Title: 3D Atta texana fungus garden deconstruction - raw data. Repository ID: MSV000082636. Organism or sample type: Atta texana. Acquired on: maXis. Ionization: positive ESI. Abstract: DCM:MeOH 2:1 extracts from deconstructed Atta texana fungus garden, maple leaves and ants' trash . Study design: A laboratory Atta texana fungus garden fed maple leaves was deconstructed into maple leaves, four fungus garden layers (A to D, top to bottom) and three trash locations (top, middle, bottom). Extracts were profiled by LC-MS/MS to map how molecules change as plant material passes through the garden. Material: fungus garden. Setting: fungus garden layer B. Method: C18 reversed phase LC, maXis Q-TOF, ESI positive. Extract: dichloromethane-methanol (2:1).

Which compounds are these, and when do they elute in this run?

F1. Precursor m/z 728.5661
259.242(13) C19H31+ | 272.259(16) C16H34NO2+ | 276.268(100) C19H34N+ | 277.272(18) | 294.279(11) C19H36NO+ | 368.316(10) C22H42NO3+
530.492(12) C35H64NO2+ | 531.496(5) | 532.509(5) C35H66NO2+ | 548.505(6) C35H66NO3+
Result: Lipid HexCer 35:2;O3 (C41H77NO9, [M+H]+); chains and positions are not fixed. Retention 527 s.

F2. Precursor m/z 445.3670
109.101(33) C8H13+ | 147.117(37) C11H15+ | 173.097(46) C12H13O+ | 175.111(53) C12H15O+ | 191.106(79) C12H15O2+ | 269.190(59)
287.200(100) C19H27O2+ | 409.346(53) C29H45O+ loss of 2 H2O | 427.357(96) C29H47O2+ loss of H2O | 445.368(41) precursor
Result: The ion is C29H49O3+. Class: Steroids and steroid derivatives. Retention 396 s.

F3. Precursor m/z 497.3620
133.100(19) | 189.163(100) C14H21+ | 190.163(14) | 215.143(26) C15H19O+ | 229.158(35) C16H21O+ | 230.164(13)
233.152(59) C15H21O2+ | 247.162(12) | 479.353(11) C32H47O3+ loss of H2O | 497.362(18) precursor
Result: The ion is C32H49O4+. Retention 469 s.

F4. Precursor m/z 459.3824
107.086(38) C8H11+ | 109.102(63) C8H13+ | 135.118(32) | 149.132(100) C11H17+ | 163.147(63) C12H19+ | 175.150(55)
177.165(37) | 205.194(80) C15H25+ | 219.210(69) C16H27+ | 221.153(81) C14H21O2+
Result: Ion C30H51O3+, likely [M+H]+ of C30H50O3; structure open. Retention 501 s.

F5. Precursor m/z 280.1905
136.111(3) | 150.091(5) C9H12NO+ | 152.107(3) | 178.122(2) | 194.082(3) | 195.088(7)
224.128(100) C12H18NO3+ loss of C4H8 | 225.130(16) | 280.190(57) precursor
Result: Ion C16H26NO3+, likely [M+H]+ of C16H25NO3; structure open. Retention 358 s.

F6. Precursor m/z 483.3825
135.116(11) C10H15+ | 149.096(13) C10H13O+ | 177.163(9) C13H21+ | 189.164(13) C14H21+ | 191.179(10) C14H23+ | 233.190(15) C16H25O+
277.180(8) C17H25O3+ | 287.236(21) C20H31O+ | 423.362(7) C30H47O+ loss of C2H4O2 | 483.382(100) precursor
Result: The ion is C32H51O3+. Class: Prenol lipids. Retention 529 s.

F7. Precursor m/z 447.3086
109.101(42) C8H13+ | 121.102(42) C9H13+ | 133.101(43) C10H13+ | 189.163(40) C14H21+ | 197.130(35) | 199.148(53) C15H19+
235.171(40) | 245.151(37) | 289.217(36) C19H29O2+ | 383.293(100) C26H39O2+ loss of CH2O2 + H2O
Result: The ion is C27H43O5+. Retention 309 s.

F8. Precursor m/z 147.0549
104.049(10) C7H6N+ loss of HNCO | 117.057(7) | 120.046(9) | 121.033(10) | 121.052(5) C7H7NO+• | 129.048(9)
130.028(31) | 147.055(100) precursor
Result: Ion C8H7N2O+, likely [M+H]+ of C8H6N2O; structure open. Retention 93 s.
Candidates for C8H6N2O [M+H]+, with the chance of each: 4-cyanobenzamide, N#Cc1ccc(C(N)=O)cc1 (0.05) | 2H-phthalazin-1-one, O=c1[nH]ncc2ccccc12 (0.04) | 4-quinazolinol, Oc1ncnc2ccccc12 (0.04) | none of these (0.87)

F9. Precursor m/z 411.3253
173.096(99) C12H13O+ | 174.099(12) | 175.112(22) C12H15O+ | 187.111(5) C13H15O+ | 191.106(100) C12H15O2+ | 192.110(11)
213.127(6) C15H17O+ | 215.143(9) C15H19O+ | 393.313(11) | 411.325(6) precursor
Result: The ion is C28H43O2+. Class: Steroids and steroid derivatives. Retention 465 s.

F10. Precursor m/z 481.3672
121.101(6) C9H13+ | 135.120(6) | 145.101(5) C11H13+ | 189.165(41) | 190.171(6) | 199.148(6) C15H19+
217.159(61) C15H21O+ | 218.164(16) | 421.347(8) C30H45O+ loss of C2H4O2 | 481.369(100) precursor
Result: The ion is C32H49O3+. Retention 476 s.

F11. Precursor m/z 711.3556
155.073(14) C6H8FN4+ | 171.118(19) C10H16FO+ | 173.132(10) C13H17+ | 189.096(22) | 217.122(100) | 235.135(11) C12H16FN4+
337.166(19) C19H21N4O2+ | 397.185(13) C22H26FN4S+ | 651.307(18) C38H42FN5O2S+• | 709.484(15)
Result: Formula only (level 4): C39H47FN8O2S, [M+H]+. Retention 402 s.

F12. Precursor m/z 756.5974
247.242(5) C18H31+ | 259.242(15) C19H31+ | 276.268(100) C19H34N+ | 277.272(21) | 294.280(14) C19H36NO+ | 300.289(19) C18H38NO2+
396.348(10) C24H46NO3+ | 558.523(15) C37H68NO2+ | 559.528(7) | 576.535(7) C37H70NO3+
Result: Ion C43H82NO9+, likely [M+H]+ of C43H81NO9; structure open. Class: Sphingolipids. Retention 555 s.

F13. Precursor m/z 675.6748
97.103(8) | 111.118(9) | 135.116(11) C10H15+ | 149.131(12) | 163.148(9) C12H19+ | 254.248(9) C16H32NO+
303.304(26) C22H39+ | 321.315(31) C22H41O+ | 338.341(100) C22H44NO+ | 339.344(26)
Result: The ion is C44H87N2O2+. Class: Fatty Acyls. Retention 506 s.

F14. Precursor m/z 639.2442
447.181(9) | 561.217(13) | 562.218(15) C30H32N3O8+ loss of C5H3N | 579.228(12) | 589.205(26) C34H29N4O6+ loss of CH6O2 | 590.207(10)
621.234(44) C35H33N4O7+ loss of H2O | 622.239(21) | 623.248(8) | 639.246(100) precursor
Result: Ion C35H35N4O8+, likely [M+H]+ of C35H34N4O8; structure open. Class: Tetrapyrroles and derivatives. Retention 399 s.

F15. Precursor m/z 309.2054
105.070(11) C8H9+ | 109.028(12) C6H5O2+ | 133.102(18) | 149.097(10) | 165.090(23) | 175.113(21) C12H15O+
217.195(14) C16H25+ loss of C2H4O4 | 245.190(100) C17H25O+ loss of CH2O2 + H2O | 246.193(18) | 291.196(13) C18H27O3+ loss of H2O
Result: The ion is C18H29O4+. Retention 327 s.

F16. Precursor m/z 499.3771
109.101(29) C8H13+ | 133.065(18) C9H9O+ | 165.091(32) C10H13O2+ | 201.127(20) C14H17O+ | 203.141(14) | 215.141(20)
217.158(23) C15H21O+ | 437.340(100) C30H45O2+ loss of C2H6O2 | 438.344(34) | 439.351(20)
Result: The ion is C32H51O4+. Retention 482 s.

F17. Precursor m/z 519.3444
109.104(2) | 125.058(2) | 135.082(2) | 234.107(3) | 459.323(99) C30H44NaO2+ loss of C2H4O2 | 460.327(34)
461.334(8) | 500.349(3) | 519.344(100) precursor
Result: The ion is C32H48NaO4+. This ion alone may not settle the call. Retention 481 s.

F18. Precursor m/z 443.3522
173.095(30) | 175.112(56) C12H15O+ | 191.107(44) C12H15O2+ | 269.189(37) C19H25O+ | 285.185(47) C19H25O2+ | 287.202(56) C19H27O2+
381.311(33) | 399.326(100) C27H43O2+ loss of C2H4O | 400.326(40) | 443.348(34) precursor
Result: The ion is C29H47O3+. Class: Steroids and steroid derivatives. Retention 339 s.

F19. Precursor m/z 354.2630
109.101(14) C8H13+ | 164.107(17) C10H14NO+ | 165.091(22) C10H13O2+ | 182.117(95) C10H16NO2+ | 183.101(13) C10H15O3+ | 183.121(14)
200.128(100) C10H18NO3+ | 224.129(13) | 294.241(15) | 312.254(34) C18H34NO3+ loss of C2H2O
Result: The ion is C20H36NO4+. Retention 366 s.

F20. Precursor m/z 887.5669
533.255(55) C33H33N4O3+ | 534.260(20) | 592.270(40) C37H38NO6+ | 593.275(100) C35H37N4O5+ | 594.279(38) | 595.283(10)
869.558(12) C55H73N4O5+ loss of H2O | 870.561(9) | 885.562(8) | 887.570(61) precursor
Result: Ion C55H75N4O6+, likely [M+H]+ of C55H74N4O6; structure open. Class: Tetrapyrroles and derivatives. Retention 607 s.

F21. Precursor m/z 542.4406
98.061(12) C5H8NO+ | 128.069(10) | 140.070(73) C7H10NO2+ | 141.054(10) C7H9O3+ | 158.081(100) C7H12NO3+ | 159.082(9)
176.092(47) C7H14NO4+ | 524.430(26) C31H58NO5+ loss of H2O | 525.436(14) | 542.442(46) precursor
Result: Level 4: C31H59NO6 | [M+H]+. Retention 511 s.

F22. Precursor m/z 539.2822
165.090(55) | 166.095(16) | 183.101(44) C10H15O3+ | 201.113(8) C10H17O4+ | 225.113(100) C12H17O4+ | 226.116(9)
243.121(12) C10H20NaO5+ | 285.131(12) C12H22NaO6+ | 367.138(9) C16H24NaO8+ | 539.281(18) precursor
Result: Ion C26H44NaO10+, likely [M+Na]+ of C26H44O10; structure open. Class: Carboxylic acids and derivatives. Retention 392 s.

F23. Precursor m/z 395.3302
157.101(52) C12H13+ | 183.117(39) C14H15+ | 185.132(39) C14H17+ | 197.132(40) C15H17+ | 199.148(62) C15H19+ | 211.147(100) C16H19+
213.163(49) C16H21+ | 225.164(44) C17H21+ | 251.179(71) C19H23+ | 253.194(57) C19H25+
Result: The ion is C28H43O+. Class: Steroids and steroid derivatives. Retention 486 s.

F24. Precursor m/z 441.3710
109.100(63) C8H13+ | 161.133(51) | 173.132(48) C13H17+ | 177.162(49) | 187.146(70) | 189.164(48) C14H21+
235.167(48) | 245.228(48) | 405.351(100) C30H45+ loss of 2 H2O | 423.363(47) C30H47O+ loss of H2O
Result: Ion C30H49O2+, likely [M+H]+ of C30H48O2; structure open. Class: Prenol lipids. Retention 458 s.
